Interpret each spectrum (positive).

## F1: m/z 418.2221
(382.2015, 100) (C23H28NO4+ (2 H2O lost)), (91.0547, 49) (C7H7+), (155.0856, 34) (C12H11+), (131.0856, 29), (400.2140, 29), (149.0961, 28) (C10H13O+), (135.0804, 23), (120.0809, 21) (C8H10N+), (289.1583, 21) (C21H21O+), (197.0963, 19) (C14H13O+).
Interpretation: The ion is C23H32NO6+. (p = 0.99). Observed at 5.5 min.

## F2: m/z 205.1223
(205.1230, 100) (precursor), (159.1169, 45) (C12H15+ (CH2O2 lost)), (145.1013, 39), (177.1274, 27) (C12H17O+ (CO lost)), (187.1119, 26) (C13H15O+ (H2O lost)), (163.1115, 24) (C11H15O+ (C2H2O lost)), (131.0857, 23), (105.0703, 19) (C8H9+), (147.0806, 16) (C10H11O+ (C3H6O lost)), (119.0858, 15) (C9H11+ (C4H6O2 lost)).
Interpretation: The ion is C13H17O2+. (p = 1.00). Observed at 5.4 min.

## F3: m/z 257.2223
(173.1649, 100) (C9H21N2O+ (C5H8O lost)), (156.1383, 96) (C9H18NO+), (257.2223, 35) (precursor), (85.0653, 5) (C5H9O+), (155.1541, 3), (114.0917, 2), (193.1222, 2), (179.1065, 2), (221.1542, 2), (125.0962, 2).
Interpretation: C14H29N2O2+; most likely C14H28N2O2 as [M+H]+. No structure assigned. (p = 0.99). Observed at 5.8 min.
Chance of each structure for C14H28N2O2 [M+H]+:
3-methyl-N-[4-(3-methylbutanoylamino)butyl]butanamide, CC(C)CC(=O)NCCCCNC(=O)CC(C)C, p=10%
none of these, p=90%

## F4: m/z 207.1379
(207.1380, 100) (precursor), (189.1273, 47) (C13H17O+ (H2O lost)), (149.0961, 47) (C10H13O+ (C3H6O lost)), (119.0858, 37) (C9H11+ (C4H8O2 lost)), (161.0962, 36) (C11H13O+ (C2H6O lost)), (147.0805, 32) (C10H11O+ (C3H8O lost)), (105.0703, 31) (C8H9+), (123.0807, 29) (C8H11O+ (C5H8O lost)), (147.1169, 24) (C11H15+ (C2H4O2 lost)), (161.1324, 23) (C12H17+ (CH2O2 lost)).
Interpretation: The ion is C13H19O2+. (p = 1.00). Observed at 5.4 min.

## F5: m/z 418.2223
(382.2012, 100) (C23H28NO4+ (2 H2O lost)), (91.0547, 53) (C7H7+), (155.0855, 33) (C12H11+), (131.0856, 30), (149.0961, 28) (C10H13O+), (400.2124, 24) (C23H30NO5+ (H2O lost)), (120.0810, 20) (C8H10N+), (289.1585, 19) (C21H21O+), (107.0858, 17) (C8H11+), (135.0805, 17).
Interpretation: The ion is C23H32NO6+. (p = 0.99). Observed at 5.4 min.

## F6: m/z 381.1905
(345.1696, 100) (C20H25O5+ (2 H2O lost)), (303.1590, 94) (C18H23O4+ (C2H6O3 lost)), (191.0702, 49) (C11H11O3+), (381.1889, 44) (precursor), (363.1799, 30) (C20H27O6+ (H2O lost)), (287.1275, 23) (C17H19O4+ (C3H10O3 lost)), (327.1586, 21) (C20H23O4+ (3 H2O lost)), (261.1480, 18) (C16H21O3+), (285.1482, 16) (C18H21O3+ (C2H8O4 lost)), (149.0598, 16) (C9H9O2+).
Interpretation: C20H29O7+; most likely C20H28O7 as [M+H]+. No structure assigned. (p = 0.96). Observed at 5.6 min.

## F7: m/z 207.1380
(207.1379, 100) (precursor), (149.0962, 54) (C10H13O+ (C3H6O lost)), (189.1274, 46) (C13H17O+ (H2O lost)), (119.0858, 28) (C9H11+ (C4H8O2 lost)), (161.0960, 28) (C11H13O+ (C2H6O lost)), (147.0806, 23) (C10H11O+ (C3H8O lost)), (147.1167, 22) (C11H15+ (C2H4O2 lost)), (105.0702, 21) (C8H9+), (163.1117, 21) (C11H15O+ (C2H4O lost)), (161.1326, 20) (C12H17+ (CH2O2 lost)).
Interpretation: The ion is C13H19O2+. (p = 1.00). Observed at 5.5 min.

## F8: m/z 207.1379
(207.1379, 100) (precursor), (189.1273, 40) (C13H17O+ (H2O lost)), (149.0962, 36) (C10H13O+ (C3H6O lost)), (119.0858, 28) (C9H11+ (C4H8O2 lost)), (147.0805, 27) (C10H11O+ (C3H8O lost)), (161.0961, 24) (C11H13O+ (C2H6O lost)), (105.0703, 22) (C8H9+), (147.1168, 21) (C11H15+ (C2H4O2 lost)), (189.0912, 19), (165.0549, 19).
Interpretation: C13H19O2+; most likely C13H18O2 as [M+H]+. No structure assigned. (p = 0.77). Observed at 5.6 min.
Chance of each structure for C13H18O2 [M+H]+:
4-Oxo-b-ionone, CC(=O)C=CC1=C(C)C(=O)CCC1(C)C, p=7%
CC1=CCC2(O1)C(C)=CC(=O)CC2(C)C, p=6%
3,5,5-trimethyl-4-[(E)-3-oxobut-1-enyl]cyclohex-3-en-1-one, CC(=O)C=CC1=C(C)CC(=O)CC1(C)C, p=5%
none of these, p=82%

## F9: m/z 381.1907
(303.1591, 100) (C18H23O4+ (C2H6O3 lost)), (345.1696, 99) (C20H25O5+ (2 H2O lost)), (191.0703, 40) (C11H11O3+), (363.1801, 30) (C20H27O6+ (H2O lost)), (287.1277, 26) (C17H19O4+ (C3H10O3 lost)), (261.1486, 21) (C16H21O3+), (259.1329, 13) (C16H19O3+), (285.1485, 11) (C18H21O3+ (C2H8O4 lost)), (83.0861, 11) (C6H11+), (219.1013, 11) (C13H15O3+).
Interpretation: C20H29O7+; most likely C20H28O7 as [M+H]+. No structure assigned. (p = 0.98). Observed at 5.7 min.

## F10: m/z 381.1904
(345.1696, 100) (C20H25O5+ (2 H2O lost)), (303.1590, 93) (C18H23O4+ (C2H6O3 lost)), (191.0704, 58) (C11H11O3+), (381.1890, 38) (precursor), (173.0961, 35) (C12H13O+), (327.1588, 32) (C20H23O4+ (3 H2O lost)), (285.1484, 29) (C18H21O3+ (C2H8O4 lost)), (287.1278, 24) (C17H19O4+ (C3H10O3 lost)), (149.0598, 24) (C9H9O2+), (363.1811, 23) (C20H27O6+ (H2O lost)).
Interpretation: C20H29O7+; most likely C20H28O7 as [M+H]+. No structure assigned. (p = 0.95). Observed at 5.4 min.

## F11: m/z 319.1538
(319.1528, 100) (precursor), (259.1328, 18) (C16H19O3+ (C2H4O2 lost)), (301.1440, 17) (C18H21O4+ (H2O lost)), (277.1438, 16) (C16H21O4+ (C2H2O lost)), (273.1474, 14), (148.0758, 12), (301.1075, 11), (213.1268, 10) (C15H17O+), (107.0862, 9) (C8H11+), (157.1013, 9) (C12H13+).
Interpretation: The ion is C18H23O5+. (p = 0.99). Observed at 5.6 min.

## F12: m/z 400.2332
(181.1224, 100) (C11H17O2+), (347.1857, 71) (C20H27O5+ (2 H2O + NH3 lost)), (329.1740, 55) (C20H25O4+ (H9NO3 lost)), (163.1118, 39) (C11H15O+), (382.2019, 34), (95.0497, 23) (C6H7O+), (191.0706, 20) (C11H11O3+), (319.1542, 20) (C18H23O5+ (C2H11NO2 lost)), (347.1483, 20), (215.1665, 20) (C15H21N+•).
Interpretation: C20H34NO7+; most likely C20H30O7 as [M+NH4]+. No structure assigned. (p = 0.94). Observed at 5.7 min.

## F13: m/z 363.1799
(363.1786, 100) (precursor), (303.1587, 70) (C18H23O4+ (C2H4O2 lost)), (345.1696, 64) (C20H25O5+ (H2O lost)), (191.0702, 39) (C11H11O3+), (287.1280, 18) (C17H19O4+ (C3H8O2 lost)), (261.1481, 16) (C16H21O3+), (327.1597, 13) (C20H23O4+ (2 H2O lost)), (285.1473, 13), (149.0598, 11) (C9H9O2+), (259.1327, 10) (C16H19O3+).
Interpretation: The ion is C20H27O6+. (p = 1.00). Observed at 5.5 min.

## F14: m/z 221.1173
(221.1167, 100) (precursor), (163.0753, 65) (C10H11O2+ (C3H6O lost)), (179.1063, 64) (C11H15O2+ (C2H2O lost)), (161.0959, 23) (C11H13O+ (C2H4O2 lost)), (135.0806, 20), (175.1119, 20) (C12H15O+ (CH2O2 lost)), (133.1012, 15), (203.1060, 15) (C13H15O2+ (H2O lost)), (90.9773, 14), (121.0650, 13) (C8H9O+).
Interpretation: The ion is C13H17O3+. (p = 1.00). Observed at 5.5 min.

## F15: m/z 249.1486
(249.1486, 100) (precursor), (231.1375, 36) (C15H19O2+ (H2O lost)), (149.0961, 33) (C10H13O+), (189.1275, 30) (C13H17O+ (C2H4O2 lost)), (119.0858, 26) (C9H11+), (135.0804, 25), (203.1430, 24) (C14H19O+ (CH2O2 lost)), (113.0600, 22) (C6H9O2+), (95.0496, 20) (C6H7O+), (203.1058, 19).
Interpretation: C15H21O3+; most likely C15H20O3 as [M+H]+. No structure assigned. (p = 0.82). Observed at 5.5 min.

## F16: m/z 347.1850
(347.1845, 100) (precursor), (329.1753, 36) (C20H25O4+ (H2O lost)), (167.1066, 35) (C10H15O2+), (231.1377, 31) (C15H19O2+), (249.1479, 28) (C15H21O3+ (C5H6O2 lost)), (329.1381, 21), (107.0859, 19) (C8H11+), (311.1643, 19) (C20H23O3+ (2 H2O lost)), (157.1017, 17) (C12H13+), (149.0959, 17) (C10H13O+).
Interpretation: The ion is C20H27O5+. (p = 1.00). Observed at 5.7 min.

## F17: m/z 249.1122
(249.1116, 100) (precursor), (95.0496, 63) (C6H7O+), (165.0547, 60) (C9H9O3+ (C5H8O lost)), (119.0858, 48) (C9H11+), (149.0961, 42) (C10H13O+), (161.0961, 41) (C11H13O+ (C3H4O3 lost)), (231.1375, 40), (193.0497, 36) (C10H9O4+ (C4H8 lost)), (113.0601, 36) (C6H9O2+), (133.1012, 33).
Interpretation: The ion is C14H17O4+. (p = 0.99). Observed at 5.8 min.

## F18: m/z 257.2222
(173.1647, 100) (C9H21N2O+ (C5H8O lost)), (156.1382, 100) (C9H18NO+), (257.2221, 34) (precursor), (85.0653, 5) (C5H9O+), (155.1542, 3), (114.0915, 2).
Interpretation: C14H29N2O2+; most likely C14H28N2O2 as [M+H]+. No structure assigned. (p = 0.99). Observed at 5.7 min.
Chance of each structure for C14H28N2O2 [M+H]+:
3-methyl-N-[4-(3-methylbutanoylamino)butyl]butanamide, CC(C)CC(=O)NCCCCNC(=O)CC(C)C, p=10%
none of these, p=90%

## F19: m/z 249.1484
(249.1487, 100) (precursor), (95.0497, 61) (C6H7O+), (165.0546, 55) (C9H9O3+ (C6H12 lost)), (119.0858, 51) (C9H11+), (149.0961, 43) (C10H13O+), (231.1373, 41), (133.1012, 38), (113.0601, 33) (C6H9O2+), (161.0962, 33) (C11H13O+ (C4H8O2 lost)), (189.1273, 30) (C13H17O+ (C2H4O2 lost)).
Interpretation: The ion is C15H21O3+. (p = 1.00) Co-elutes with F16, which gives this ion as a fragment: possibly formed in the source. Observed at 5.8 min.

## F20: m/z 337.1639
(337.1631, 100) (precursor), (319.1543, 28) (C18H23O5+ (H2O lost)), (273.1491, 16) (C17H21O3+ (CH2O2 + H2O lost)), (301.1438, 14) (C18H21O4+ (2 H2O lost)), (277.1440, 14) (C16H21O4+ (C2H4O2 lost)), (109.0652, 12) (C7H9O+), (291.1591, 10) (C17H23O4+ (CH2O2 lost)), (255.1382, 10) (C17H19O2+ (CH6O4 lost)), (157.1014, 9) (C12H13+), (145.1020, 9).
Interpretation: C18H25O6+; most likely C18H24O6 as [M+H]+. No structure assigned. (p = 0.88). Observed at 5.6 min.

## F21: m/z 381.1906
(303.1589, 100) (C18H23O4+ (C2H6O3 lost)), (345.1695, 93) (C20H25O5+ (2 H2O lost)), (191.0703, 43) (C11H11O3+), (287.1277, 25) (C17H19O4+ (C3H10O3 lost)), (363.1803, 24) (C20H27O6+ (H2O lost)), (261.1485, 22) (C16H21O3+), (285.1484, 14) (C18H21O3+ (C2H8O4 lost)), (259.1329, 13) (C16H19O3+), (219.1011, 12) (C13H15O3+), (233.1172, 11) (C14H17O3+).
Interpretation: C20H29O7+; most likely C20H28O7 as [M+H]+. No structure assigned. (p = 0.98). Observed at 5.5 min.

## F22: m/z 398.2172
(345.1695, 100) (C20H25O5+ (2 H2O + NH3 lost)), (303.1589, 74) (C18H23O4+ (C2H9NO3 lost)), (363.1803, 63) (C20H27O6+ (H2O + NH3 lost)), (191.0703, 22) (C11H11O3+), (287.1277, 19) (C17H19O4+), (261.1483, 11) (C16H21O3+), (259.1326, 8), (285.1483, 8) (C18H21O3+), (305.1382, 7) (C17H21O5+ (C3H11NO2 lost)), (261.1120, 7).
Interpretation: C20H32NO7+; most likely C20H28O7 as [M+NH4]+. No structure assigned. (p = 0.98). Observed at 5.8 min.

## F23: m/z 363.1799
(363.1785, 100) (precursor), (303.1590, 94) (C18H23O4+ (C2H4O2 lost)), (345.1694, 74) (C20H25O5+ (H2O lost)), (191.0704, 43) (C11H11O3+), (287.1277, 23) (C17H19O4+ (C3H8O2 lost)), (261.1487, 22) (C16H21O3+), (259.1326, 14) (C16H19O3+), (233.1174, 13) (C14H17O3+), (285.1482, 12) (C18H21O3+ (C2H6O3 lost)), (219.1012, 12) (C13H15O3+).
Interpretation: The ion is C20H27O6+. (p = 1.00). Observed at 5.7 min.

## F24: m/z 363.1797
(363.1791, 100) (precursor), (345.1698, 20) (C20H25O5+ (H2O lost)), (327.1587, 17) (C20H23O4+ (2 H2O lost)), (173.0960, 17) (C12H13O+), (299.1647, 15) (C19H23O3+ (CH2O2 + H2O lost)), (285.1492, 12) (C18H21O3+ (C2H6O3 lost)), (345.1323, 9), (149.0599, 9) (C9H9O2+), (281.1538, 8) (C19H21O2+ (CH6O4 lost)), (161.0962, 8) (C11H13O+).
Interpretation: The ion is C20H27O6+. (p = 1.00). Observed at 5.4 min.

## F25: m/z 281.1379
(281.1368, 100) (precursor), (263.1278, 44) (C15H19O4+ (H2O lost)), (217.1224, 29) (C14H17O2+ (CH2O2 + H2O lost)), (235.1326, 23) (C14H19O3+ (CH2O2 lost)), (263.1641, 21), (245.1169, 20) (C15H17O3+ (2 H2O lost)), (203.1062, 18) (C13H15O2+ (C2H6O3 lost)), (175.1116, 18) (C12H15O+), (221.1165, 17), (161.0961, 16) (C11H13O+).
Interpretation: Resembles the [M+H-H2O]+ spectrum of artemisinin (CC1CCC2C(C)C(=O)OC3OC4(C)CCC1C32OO4, m/z 265.1434); the precursor differs by +O. Ion formula C15H21O5+. The link is tentative. Observed at 5.6 min.

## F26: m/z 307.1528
(307.1528, 100) (precursor), (289.1440, 12) (C17H21O4+ (H2O lost)), (161.0963, 8) (C11H13O+), (119.0858, 7) (C9H11+), (109.0652, 7) (C7H9O+), (145.1011, 7), (261.1476, 7), (107.0859, 7) (C8H11+), (95.0861, 6) (C7H11+), (289.1799, 6).
Interpretation: The ion is C17H23O5+. (p = 1.00). Observed at 5.7 min.
Chance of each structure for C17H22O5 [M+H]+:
Tenulin, CC1CC2OC(=O)C3(C)C2C(OC3(C)O)C2(C)C(=O)C=CC12, p=39%
Arnicolide A, CC(=O)OC1C2C(CC(C)C3C=CC(=O)C31C)OC(=O)C2C, p=3%
none of these, p=58%

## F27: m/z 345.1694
(345.1708, 100) (precursor), (303.1594, 48) (C18H23O4+ (C2H2O lost)), (191.0704, 40) (C11H11O3+), (226.1156, 38), (273.1670, 24), (287.1275, 24) (C17H19O4+ (C3H6O lost)), (277.1440, 20) (C16H21O4+ (C4H4O lost)), (208.1048, 18), (327.1599, 18) (C20H23O4+ (H2O lost)), (119.0856, 16) (C9H11+).
Interpretation: The ion is C20H25O5+. (p = 0.99). Observed at 5.7 min.

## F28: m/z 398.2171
(345.1694, 100) (C20H25O5+ (2 H2O + NH3 lost)), (303.1580, 56), (363.1812, 48) (C20H27O6+ (H2O + NH3 lost)), (363.1433, 48), (317.1385, 37) (C18H21O5+ (C2H11NO2 lost)), (335.1487, 35) (C18H23O6+ (C2H9NO lost)), (327.1585, 33) (C20H23O4+ (H9NO3 lost)), (299.1644, 32) (C19H23O3+ (CH9NO4 lost)), (381.1506, 25), (345.1324, 25).
Interpretation: C20H32NO7+; most likely C20H28O7 as [M+NH4]+. No structure assigned. (p = 0.92). Observed at 5.6 min.

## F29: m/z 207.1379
(207.1379, 100) (precursor), (149.0962, 42) (C10H13O+ (C3H6O lost)), (189.1274, 40) (C13H17O+ (H2O lost)), (119.0858, 28) (C9H11+ (C4H8O2 lost)), (147.1170, 24) (C11H15+ (C2H4O2 lost)), (105.0702, 22) (C8H9+), (161.0961, 21) (C11H13O+ (C2H6O lost)), (147.0804, 20) (C10H11O+ (C3H8O lost)), (161.1325, 16) (C12H17+ (CH2O2 lost)), (189.0907, 16).
Interpretation: The ion is C13H19O2+. (p = 1.00). Observed at 5.7 min.

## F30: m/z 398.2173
(345.1696, 100) (C20H25O5+ (2 H2O + NH3 lost)), (303.1590, 77) (C18H23O4+ (C2H9NO3 lost)), (363.1804, 66) (C20H27O6+ (H2O + NH3 lost)), (191.0703, 23) (C11H11O3+), (287.1277, 19) (C17H19O4+), (261.1484, 12) (C16H21O3+), (259.1331, 9), (285.1483, 9) (C18H21O3+), (305.1379, 7) (C17H21O5+ (C3H11NO2 lost)), (261.1124, 7).
Interpretation: C20H32NO7+; most likely C20H28O7 as [M+NH4]+. No structure assigned. (p = 0.98). Observed at 5.7 min.

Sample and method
Source given for the study: environmental samples
Instrument: Q Exactive
Study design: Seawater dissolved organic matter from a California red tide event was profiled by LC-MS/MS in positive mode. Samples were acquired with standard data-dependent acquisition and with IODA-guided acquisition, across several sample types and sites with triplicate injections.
Material: seawater dissolved organic matter
Method: IODA acquisition, positive mode
Project: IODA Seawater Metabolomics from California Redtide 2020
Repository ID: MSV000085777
